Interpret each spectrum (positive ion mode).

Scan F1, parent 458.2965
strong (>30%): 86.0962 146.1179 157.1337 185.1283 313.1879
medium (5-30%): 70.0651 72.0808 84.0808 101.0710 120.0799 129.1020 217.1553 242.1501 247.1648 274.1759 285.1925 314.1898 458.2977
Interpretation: Likely formula C21H39N5O6 ([M+H]+, ion C21H40N5O6+). Class: Polypeptides. RT = 392 s

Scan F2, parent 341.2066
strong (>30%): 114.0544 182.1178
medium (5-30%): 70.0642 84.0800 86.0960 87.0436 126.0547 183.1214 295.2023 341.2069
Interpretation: Likely formula C17H28N2O5 ([M+H]+, ion C17H29N2O5+). RT = 472 s

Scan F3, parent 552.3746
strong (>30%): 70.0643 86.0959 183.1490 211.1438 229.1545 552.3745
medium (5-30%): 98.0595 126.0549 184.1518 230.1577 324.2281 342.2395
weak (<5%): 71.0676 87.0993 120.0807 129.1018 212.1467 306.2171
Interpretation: Likely formula C28H49N5O6 ([M+H]+, ion C28H50N5O6+). RT = 451 s.
Candidates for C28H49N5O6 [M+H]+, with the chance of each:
CC(C)CC(N)C(=O)N1CCCC1C(=O)NC(CC(C)C)C(=O)N1CCCC1C(=O)NC(CC(C)C)C(=O)O (0.22)
CCC(C)C(N)C(=O)N1CCCC1C(=O)NC(C(=O)N1CCCC1C(=O)NC(C(=O)O)C(C)CC)C(C)CC (in silico) (0.14)
something else (0.64)

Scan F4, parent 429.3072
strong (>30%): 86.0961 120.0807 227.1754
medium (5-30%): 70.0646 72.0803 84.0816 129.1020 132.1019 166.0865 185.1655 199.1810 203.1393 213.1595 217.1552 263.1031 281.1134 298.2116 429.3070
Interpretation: Likely formula C21H40N4O5 ([M+H]+, ion C21H41N4O5+). RT = 387 s

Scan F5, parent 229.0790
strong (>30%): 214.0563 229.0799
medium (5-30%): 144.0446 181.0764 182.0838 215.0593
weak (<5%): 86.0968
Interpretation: Likely formula C13H12N2S ([M+H]+, ion C13H13N2S+). RT = 435 s.
Candidates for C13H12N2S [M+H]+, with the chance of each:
1-methyl-4-methylthio-beta-carboline, CSc1cnc(C)c2[nH]c3ccccc3c12 (0.41)
CSc1ccc2c(c1)[nH]c1c(C)nccc12 (in silico) (0.03)
CSc1cc2c([nH]c3ccccc32)c(C)n1 (in silico) (0.03)
something else (0.53)

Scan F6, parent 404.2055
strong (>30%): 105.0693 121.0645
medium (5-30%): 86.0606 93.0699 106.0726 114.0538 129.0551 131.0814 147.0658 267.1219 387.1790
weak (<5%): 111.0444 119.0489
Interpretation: Likely formula C22H26O6 ([M+NH4]+, ion C22H30NO6+). RT = 610 s.
Candidates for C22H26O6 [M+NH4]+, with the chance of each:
Cc1ccc(C2OC3COC(c4ccc(C)cc4)OC3C(C(O)CO)O2)cc1 (0.47)
Cc1cccc(C2OC3COC(c4cccc(C)c4)OC3C(C(O)CO)O2)c1 (0.06)
Cc1ccccc1C1OC2COC(c3ccccc3C)OC2C(C(O)CO)O1 (0.05)
Cc1ccc(C2OCC(C3OC(c4ccc(C)cc4)OC3C(O)CO)O2)cc1 (0.04)
something else (0.38)

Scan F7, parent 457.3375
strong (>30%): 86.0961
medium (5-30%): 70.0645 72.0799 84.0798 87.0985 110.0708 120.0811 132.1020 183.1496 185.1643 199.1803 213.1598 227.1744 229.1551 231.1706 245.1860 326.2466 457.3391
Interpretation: Likely formula C23H44N4O5 ([M+H]+, ion C23H45N4O5+). RT = 413 s

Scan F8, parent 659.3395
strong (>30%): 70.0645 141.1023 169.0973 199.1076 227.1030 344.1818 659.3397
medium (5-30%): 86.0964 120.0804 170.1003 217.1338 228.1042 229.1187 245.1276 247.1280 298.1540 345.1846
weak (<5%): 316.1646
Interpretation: Likely formula C32H46N6O9 ([M+H]+, ion C32H47N6O9+). Class: Carboxylic acids and derivatives. RT = 392 s.
Candidates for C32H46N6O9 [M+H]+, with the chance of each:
CC(N)C(=O)N1CCCC1C(=O)NC(Cc1ccccc1)C(=O)N1CCCC1C(=O)NC(CCC(=O)O)C(=O)NC(C(=O)O)C(C)C (in silico) (0.24)
something else (0.76)

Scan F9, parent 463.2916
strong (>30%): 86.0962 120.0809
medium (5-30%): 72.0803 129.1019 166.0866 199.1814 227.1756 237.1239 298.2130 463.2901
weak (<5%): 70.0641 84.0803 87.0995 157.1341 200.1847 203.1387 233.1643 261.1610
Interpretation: Likely formula C24H38N4O5 ([M+H]+, ion C24H39N4O5+). RT = 405 s.
Candidates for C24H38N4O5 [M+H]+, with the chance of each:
CC(C)CC(N)C(=O)NC(CC(C)C)C(=O)NC(C)C(=O)NC(Cc1ccccc1)C(=O)O (0.18)
CCC(C)C(NC(=O)C(N)CC(C)C)C(=O)NC(C)C(=O)NC(Cc1ccccc1)C(=O)O (in silico) (0.03)
something else (0.79)

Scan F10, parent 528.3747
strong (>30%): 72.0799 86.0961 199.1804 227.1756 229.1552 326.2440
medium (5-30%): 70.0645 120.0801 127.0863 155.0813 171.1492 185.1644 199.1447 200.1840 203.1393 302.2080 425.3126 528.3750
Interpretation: Likely formula C26H49N5O6 ([M+H]+, ion C26H50N5O6+). RT = 417 s

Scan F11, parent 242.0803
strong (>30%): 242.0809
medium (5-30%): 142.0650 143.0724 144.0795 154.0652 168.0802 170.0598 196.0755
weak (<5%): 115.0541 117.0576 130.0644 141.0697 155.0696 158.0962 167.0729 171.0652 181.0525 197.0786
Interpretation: Likely formula C14H11NO3 ([M+H]+, ion C14H12NO3+). RT = 469 s

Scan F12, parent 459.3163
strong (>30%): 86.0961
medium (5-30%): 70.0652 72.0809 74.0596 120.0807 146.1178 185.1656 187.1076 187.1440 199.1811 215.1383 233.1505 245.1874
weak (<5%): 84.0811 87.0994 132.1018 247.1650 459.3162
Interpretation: Composition C22H43N4O6+; not identified further. RT = 397 s

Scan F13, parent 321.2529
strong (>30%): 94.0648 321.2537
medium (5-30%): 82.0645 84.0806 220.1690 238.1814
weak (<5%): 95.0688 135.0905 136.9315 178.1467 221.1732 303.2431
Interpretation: Best ion formula, uncertain: C19H33N2O2+. RT = 619 s

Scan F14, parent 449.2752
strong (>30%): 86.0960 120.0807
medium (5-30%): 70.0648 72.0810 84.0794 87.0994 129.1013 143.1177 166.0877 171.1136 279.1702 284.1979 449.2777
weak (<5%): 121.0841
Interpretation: Likely formula C23H36N4O5 ([M+H]+, ion C23H37N4O5+). RT = 424 s

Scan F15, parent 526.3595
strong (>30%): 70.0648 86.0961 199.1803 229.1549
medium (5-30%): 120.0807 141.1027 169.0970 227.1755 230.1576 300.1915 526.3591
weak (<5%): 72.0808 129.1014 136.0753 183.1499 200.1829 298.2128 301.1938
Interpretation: Likely formula C26H47N5O6 ([M+H]+, ion C26H48N5O6+). Class: Polypeptides. RT = 392 s

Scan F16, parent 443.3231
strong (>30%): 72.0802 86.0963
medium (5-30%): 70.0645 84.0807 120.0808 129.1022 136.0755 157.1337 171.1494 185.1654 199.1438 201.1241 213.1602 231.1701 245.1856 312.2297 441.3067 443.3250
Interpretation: Likely formula C22H42N4O5 ([M+H]+, ion C22H43N4O5+). Class: Polypeptides. RT = 388 s

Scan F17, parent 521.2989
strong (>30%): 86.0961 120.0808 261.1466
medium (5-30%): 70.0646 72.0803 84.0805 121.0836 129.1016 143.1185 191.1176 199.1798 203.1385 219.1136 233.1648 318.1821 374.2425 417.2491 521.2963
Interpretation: Likely formula C26H40N4O7 ([M+H]+, ion C26H41N4O7+). RT = 398 s

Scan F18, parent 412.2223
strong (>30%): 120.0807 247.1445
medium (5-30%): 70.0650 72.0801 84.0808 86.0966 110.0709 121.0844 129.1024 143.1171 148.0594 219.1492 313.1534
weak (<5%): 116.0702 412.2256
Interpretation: Likely formula C23H29N3O4 ([M+H]+, ion C23H30N3O4+). RT = 407 s.
Candidates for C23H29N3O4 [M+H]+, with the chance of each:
Val-Phe-Phe, CC(C)C(N)C(=O)NC(Cc1ccccc1)C(=O)NC(Cc1ccccc1)C(=O)O (0.30)
Phe-Val-Phe, CC(C)C(NC(=O)C(N)Cc1ccccc1)C(=O)NC(Cc1ccccc1)C(=O)O (0.04)
something else (0.66)

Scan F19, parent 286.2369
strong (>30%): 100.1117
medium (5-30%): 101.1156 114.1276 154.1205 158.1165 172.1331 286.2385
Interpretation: Composition C16H32NO3+; not identified further. RT = 483 s

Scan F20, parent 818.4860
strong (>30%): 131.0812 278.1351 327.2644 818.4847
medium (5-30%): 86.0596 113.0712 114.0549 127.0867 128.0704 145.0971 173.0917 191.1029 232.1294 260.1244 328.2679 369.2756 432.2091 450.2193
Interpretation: Likely formula C37H67N7O13 ([M+H]+, ion C37H68N7O13+). Class: Carboxylic acids and derivatives. RT = 631 s.
Candidates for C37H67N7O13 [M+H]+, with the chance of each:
CC(=O)N(O)CCCC(NC(=O)C(CO)NC(=O)C(CCCN(O)C(C)=O)NC(=O)C(CCCN(O)C(C)=O)NC(=O)CCCCCCCCCC(C)C)C(=O)O (in silico) (0.11)
CCCCCCCCCCCCC(=O)NC(CCCN(O)C(C)=O)C(=O)NC(CCCN(O)C(C)=O)C(=O)NC(CO)C(=O)NC(CCCN(O)C(C)=O)C(=O)O (in silico) (0.06)
CCC(C)CCCCCCCCC(=O)NC(CCCN(O)C(C)=O)C(=O)NC(CCCN(O)C(C)=O)C(=O)NC(CO)C(=O)NC(CCCN(O)C(C)=O)C(=O)O (in silico) (0.03)
something else (0.80)

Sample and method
Sample origin: Vibrio coralliilyticus
MS platform: impact II
Study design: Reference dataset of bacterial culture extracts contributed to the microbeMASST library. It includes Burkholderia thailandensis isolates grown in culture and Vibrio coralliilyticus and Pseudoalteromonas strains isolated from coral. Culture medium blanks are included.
Material: bacterial culture from coral isolate
Extract: dried (lyophilized) material
